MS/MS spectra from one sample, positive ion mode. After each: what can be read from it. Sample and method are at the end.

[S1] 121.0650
High, 30-100%	79.0550 [C6H7+]	93.0705 [C7H9+]	121.0654 [precursor]
Mid, 5-30%	59.0500	67.0551 [C5H7+]	84.9602	91.0549 [C7H7+]	95.0497 [C6H7O+]	103.0550 [C8H7+]	105.0451	105.0703
Low, 0-5%	53.0396	55.0549	77.0393
What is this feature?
The ion is C8H9O+. Elutes at 14.5 min.

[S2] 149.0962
High, 30-100%	59.0500 [C3H7O+]	73.0656 [C4H9O+]	79.0549 [C6H7+]	93.0704 [C7H9+]	105.0702 [C8H9+]	107.0860 [C8H11+]	121.0652 [C8H9O+]	121.1015 [C9H13+]	149.0963 [precursor]
Mid, 5-30%	81.0704 [C6H9+]	87.0447	91.0551 [C7H7+]	95.0496 [C6H7O+]	107.0497 [C7H7O+]	108.9045	121.0287	131.0494	131.0859 [C10H11+]
Identity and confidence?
The ion is C10H13O+. Elutes at 14.6 min.

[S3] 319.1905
High, 30-100%	165.0914 [C10H13O2+]
Mid, 5-30%	81.0706 [C6H9+]	93.0705 [C7H9+]	95.0862 [C7H11+]	97.1017 [C7H13+]	107.0861 [C8H11+]	109.1018 [C8H13+]	121.1016 [C9H13+]	125.0965 [C8H13O+]	149.0964 [C10H13O+]	177.0914 [C11H13O2+]	189.0916 [C12H13O2+]	191.1070 [C12H15O2+]	203.1072 [C13H15O2+]	273.1858 [C18H25O2+]	283.1697 [C19H23O2+]	301.1804 [C19H25O3+]	319.1894 [precursor]
What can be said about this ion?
The ion is C19H27O4+. Elutes at 14.6 min.

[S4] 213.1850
High, 30-100%	57.0708 [C4H9+]	69.0708 [C5H9+]	81.0706 [C6H9+]	83.0863 [C6H11+]	85.0654 [C5H9O+]	93.0706 [C7H9+]	95.0861 [C7H11+]	97.0654 [C6H9O+]	97.1018 [C7H13+]	107.0860 [C8H11+]	109.1016 [C8H13+]	111.0809 [C7H11O+]	121.1016	123.1172 [C9H15+]	135.1172 [C10H15+]	149.1329 [C11H17+]	177.1642 [C13H21+]	195.1384
Identity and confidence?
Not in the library, but it fragments like 5-Dodecanolide (CCCCCCCC1CCCC(=O)O1) offset by +14.0157 = +CH2. Likely C13H24O2, observed as [M+H]+. Most simply one more CH2 (methylated form or homolog), position undetermined. Treat the relationship as a lead only. Elutes at 14.6 min.

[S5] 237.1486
High, 30-100%	95.0861 [C7H11+]	109.1017 [C8H13+]	121.1016 [C9H13+]	177.1277 [C12H17O+]	237.1486 [precursor]
Mid, 5-30%	69.0707 [C5H9+]	81.0706 [C6H9+]	93.0705 [C7H9+]	107.0861 [C8H11+]	123.0808 [C8H11O+]	123.1172 [C9H15+]	135.1172 [C10H15+]	151.1119 [C10H15O+]	159.1168 [C12H15+]	177.1633	191.1433 [C13H19O+]	219.1387 [C14H19O2+]	219.1747
Identity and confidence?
The ion is C14H21O3+. Elutes at 14.5 min.

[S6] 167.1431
High, 30-100%	107.0860 [C8H11+]	121.1016 [C9H13+]	149.0964
Mid, 5-30%	79.0550 [C6H7+]	93.0705 [C7H9+]	105.0704 [C8H9+]	121.0653	123.1173 [C9H15+]	131.0860	149.0451	167.1433 [precursor]
Low, 0-5%	81.0706 [C6H9+]	85.0656 [C5H9O+]	91.0547	109.0653 [C7H9O+]	109.1018	125.0964	149.1325 [C11H17+]
What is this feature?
The ion is C11H19O+. Elutes at 14.6 min.

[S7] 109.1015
High, 30-100%	67.0551 [C5H7+]	81.0342	81.0706 [C6H9+]	109.1017 [precursor]
Mid, 5-30%	55.0552 [C4H7+]	79.0550 [C6H7+]	87.0046	88.0048
Low, 0-5%	53.0395 [C4H5+]	65.0394 [C5H5+]	69.0707	77.9996	82.0659	82.0739	89.0023	97.0102	107.0860
Best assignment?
The ion is C8H13+. Elutes at 14.6 min.

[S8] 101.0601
High, 30-100%	55.0552 [C4H7+]	83.0498 [C5H7O+]	101.0603 [precursor]
Mid, 5-30%	59.0501 [C3H7O+]	59.0613
Low, 0-5%	53.0395	60.0454
What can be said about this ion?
The ion is C5H9O2+. May be an in-source fragment. Elutes at 14.6 min.

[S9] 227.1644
High, 30-100%	69.0707 [C5H9+]	71.0500 [C4H7O+]	81.0706 [C6H9+]	85.0654 [C5H9O+]	93.0705 [C7H9+]	95.0861 [C7H11+]	107.0860 [C8H11+]	109.1016 [C8H13+]	111.1173 [C8H15+]	121.1016 [C9H13+]	123.0807 [C8H11O+]	123.1172 [C9H15+]	135.1171 [C10H15+]	149.0963 [C10H13O+]	163.1484 [C12H19+]	181.1590 [C12H21O+]
Mid, 5-30%	83.0862 [C6H11+]	163.1120 [C11H15O+]
Identity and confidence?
The ion is C13H23O3+. Elutes at 14.6 min.

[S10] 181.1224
High, 30-100%	107.0860 [C8H11+]	109.1017 [C8H13+]	121.1016 [C9H13+]	123.0809 [C8H11O+]	163.1483	181.1228 [precursor]
Mid, 5-30%	57.0345 [C3H5O+]	67.0551 [C5H7+]	69.0708 [C5H9+]	81.0706 [C6H9+]	85.0292 [C4H5O2+]	93.0706 [C7H9+]	95.0861 [C7H11+]	97.0653 [C6H9O+]	135.0809 [C9H11O+]	135.1174 [C10H15+]	163.0761	163.1121 [C11H15O+]
What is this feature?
The ion is C11H17O2+. Elutes at 14.6 min.

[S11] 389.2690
High, 30-100%	335.2376 [C24H31O+]	353.2478 [C24H33O2+]	371.2585 [C24H35O3+]	389.2693 [precursor]
Mid, 5-30%	81.0705 [C6H9+]	95.0861 [C7H11+]	97.0653 [C6H9O+]	107.0860 [C8H11+]	109.1017 [C8H13+]	121.1014 [C9H13+]	123.0806 [C8H11O+]	133.1012 [C10H13+]	135.1170 [C10H15+]	147.1172 [C11H15+]	157.1014 [C12H13+]	159.1172 [C12H15+]	211.1488 [C16H19+]	317.2268 [C24H29+]
Identity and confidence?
The ion is C24H37O4+. Elutes at 14.6 min.

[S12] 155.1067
High, 30-100%	67.0551 [C5H7+]	81.0707 [C6H9+]	95.0862 [C7H11+]	109.1017 [C8H13+]	137.0964 [C9H13O+]
Mid, 5-30%	55.0553 [C4H7+]	57.0344 [C3H5O+]	57.0709 [C4H9+]	69.0707 [C5H9+]	71.0501 [C4H7O+]	79.0550 [C6H7+]	93.0706 [C7H9+]	95.0499 [C6H7O+]	97.0654 [C6H9O+]	109.0654 [C7H9O+]	119.0861 [C9H11+]	137.1330	155.1072 [precursor]
Which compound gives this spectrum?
The ion is C9H15O2+. May be an in-source fragment. Elutes at 14.7 min.

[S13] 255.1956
High, 30-100%	151.1121 [C10H15O+]	195.1384 [C12H19O2+]
Mid, 5-30%	69.0706 [C5H9+]	81.0706 [C6H9+]	95.0861 [C7H11+]	97.0654 [C6H9O+]	99.0446 [C5H7O2+]	99.0809 [C6H11O+]	107.0860 [C8H11+]	109.1016 [C8H13+]	121.1016 [C9H13+]	123.0806 [C8H11O+]	123.1172 [C9H15+]	135.1168 [C10H15+]	137.0963 [C9H13O+]	179.1070	219.1386	237.1850 [C15H25O2+]
Annotation?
Ion C15H27O3+, likely [M+H]+ of C15H26O3; structure open. Elutes at 14.6 min.

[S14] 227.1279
High, 30-100%	69.0707 [C5H9+]	71.0499 [C4H7O+]	81.0706 [C6H9+]	85.0655 [C5H9O+]	95.0862 [C7H11+]	107.0860 [C8H11+]	109.1017 [C8H13+]	121.1016 [C9H13+]	123.0810 [C8H11O+]	135.1171 [C10H15+]	149.0965 [C10H13O+]	151.1119 [C10H15O+]	163.1483	169.0865 [C9H13O3+]	191.1073 [C12H15O2+]	191.1435	209.1179 [C12H17O3+]	209.1540
Identity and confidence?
The ion is C12H19O4+. Elutes at 14.6 min.

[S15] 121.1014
High, 30-100%	79.0549 [C6H7+]	93.0705 [C7H9+]	121.1015 [precursor]
Mid, 5-30%	67.0551 [C5H7+]	91.0549 [C7H7+]	95.0498	103.0547	105.0455	105.0704 [C8H9+]
Low, 0-5%	53.0396	55.0552	59.0500	77.0393	84.9604
What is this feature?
The ion is C9H13+. Elutes at 14.6 min.
Candidates for C9H14O [M+H-H2O]+, with the chance of each: 2-methylocta-3,5,7-trien-2-ol, C=CC=CC=CC(C)(C)O 0.13 | nona-3,5,7-trien-2-ol, CC=CC=CC=CC(C)O 0.09 | 2,6-dimethylhept-5-en-3-yn-2-ol, CC(C)=CC#CC(C)(C)O 0.04 | something else 0.74

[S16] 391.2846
High, 30-100%	355.2635 [C24H35O2+]
Mid, 5-30%	81.0706 [C6H9+]	95.0861 [C7H11+]	105.0704 [C8H9+]	107.0860 [C8H11+]	133.1014 [C10H13+]	135.1171 [C10H15+]	145.1014 [C11H13+]	147.1170 [C11H15+]	149.0236 [C8H5O3+]	159.1171 [C12H15+]	161.1327 [C12H17+]	199.1485 [C15H19+]	213.1641 [C16H21+]	227.1796 [C17H23+]	319.2424 [C24H31+]	337.2530 [C24H33O+]	373.2741 [C24H37O3+]
Identity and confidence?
Ion C24H39O4+, likely [M+H]+ of C24H38O4; structure open. Elutes at 14.6 min.
Candidates for C24H38O4 [M+H]+, with the chance of each: CC(CCC(=O)O)C1CCC2C3CC(=O)C4CC(O)CCC4(C)C3CCC12C 0.09 | 3beta,7beta-Dihydroxychol-5-en-24-oic Acid, CC(CCC(=O)O)C1CCC2C3C(O)C=C4CC(O)CCC4(C)C3CCC12C 0.05 | something else 0.86

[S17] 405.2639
High, 30-100%	145.1014 [C11H13+]	341.2477 [C23H33O2+]	351.2328 [C24H31O2+]	369.2433 [C24H33O3+]
Mid, 5-30%	81.0706 [C6H9+]	93.0705 [C7H9+]	95.0860 [C7H11+]	107.0860 [C8H11+]	109.1017 [C8H13+]	133.1013 [C10H13+]	135.1169 [C10H15+]	147.1170 [C11H15+]	159.1170 [C12H15+]	199.1487 [C15H19+]	305.2260 [C23H29+]	323.2371 [C23H31O+]	333.2224 [C24H29O+]	387.2536 [C24H35O4+]
Identity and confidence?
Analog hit: a known compound | CC(CCC(=O)O)C1CCC2C3C(=O)C(O)C4CC(O)CCC4(C)C3CCC12C | [M+H]+ | delta -2.0157 | -H2. Likely C24H36O5, observed as [M+H]+. The scaffold is a hypothesis. Elutes at 14.6 min.

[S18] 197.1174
High, 30-100%	95.0861 [C7H11+]	109.1016 [C8H13+]	121.1015 [C9H13+]	123.0807 [C8H11O+]	137.0963 [C9H13O+]	139.1119 [C9H15O+]
Mid, 5-30%	57.0707 [C4H9+]	67.0550 [C5H7+]	81.0706 [C6H9+]	83.0862 [C6H11+]	107.0861 [C8H11+]	119.0860 [C9H11+]	137.1324	139.0759 [C8H11O2+]	151.1483	161.1329	179.1074 [C11H15O2+]	179.1436
Best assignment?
The ion is C11H17O3+. Elutes at 14.6 min.

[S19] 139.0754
High, 30-100%	69.0707 [C5H9+]	83.0499 [C5H7O+]	93.0704 [C7H9+]	95.0497 [C6H7O+]	95.0861 [C7H11+]	97.0654 [C6H9O+]	121.0287	121.0652 [C8H9O+]	121.1015	139.0756 [precursor]
Mid, 5-30%	55.0552 [C4H7+]	69.0345 [C4H5O+]	79.0550 [C6H7+]	81.0706 [C6H9+]	83.0863 [C6H11+]	91.0549 [C7H7+]	111.0810 [C7H11O+]	121.0388
What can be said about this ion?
Ion C8H11O2+, likely [M+H]+ of C8H10O2; structure open. Elutes at 14.6 min.

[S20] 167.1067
High, 30-100%	85.0655 [C5H9O+]	107.0860 [C8H11+]	121.1015 [C9H13+]	123.1172 [C9H15+]	149.0963 [C10H13O+]
Mid, 5-30%	67.0549 [C5H7+]	79.0550 [C6H7+]	81.0706 [C6H9+]	83.0863 [C6H11+]	93.0704 [C7H9+]	97.0656 [C6H9O+]	105.0704 [C8H9+]	109.0654 [C7H9O+]	109.1016 [C8H13+]	121.0651 [C8H9O+]	149.0452	149.1327	167.1069 [precursor]
What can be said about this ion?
The ion is C10H15O2+. Elutes at 14.5 min.

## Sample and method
Species: Mus musculus
Acquired on: Q-Exactive
Study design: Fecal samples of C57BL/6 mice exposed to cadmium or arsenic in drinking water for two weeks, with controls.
Sample: material: feces; time: 2 weeks exposure; strain: C57BL/6; medium: drinking water; method: nanoLC Q-Exactive positive DDA
Project: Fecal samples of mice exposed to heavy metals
